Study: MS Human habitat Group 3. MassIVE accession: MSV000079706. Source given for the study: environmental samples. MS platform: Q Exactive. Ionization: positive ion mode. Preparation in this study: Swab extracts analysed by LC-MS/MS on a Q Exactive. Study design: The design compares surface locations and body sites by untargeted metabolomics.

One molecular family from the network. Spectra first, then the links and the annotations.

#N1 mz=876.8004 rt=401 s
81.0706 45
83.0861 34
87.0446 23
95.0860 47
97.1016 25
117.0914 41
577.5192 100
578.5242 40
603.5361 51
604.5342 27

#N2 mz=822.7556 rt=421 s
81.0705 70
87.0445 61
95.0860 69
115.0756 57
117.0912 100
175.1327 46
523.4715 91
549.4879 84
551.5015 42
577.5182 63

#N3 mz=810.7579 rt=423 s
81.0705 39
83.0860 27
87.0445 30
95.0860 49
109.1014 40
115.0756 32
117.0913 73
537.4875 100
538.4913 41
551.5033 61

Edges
N2 vs N3: delta m/z 11.9977, +C
N1 vs N2: delta m/z 54.0448, +C4H6

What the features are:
N2: Fragment formulas: 523.4715 C33H63O4+, 117.0912 C6H13O2+. Level 3: TG 48:1 | C51H96O6 | [M+NH4]+.
N3: Lipid: TG 47:0 (C50H96O6, [M+NH4]+).
N1: [M+NH4]+ of TG 52:2, C55H102O6 (rule-based lipid annotation). Only the total of carbons and double bonds is known.
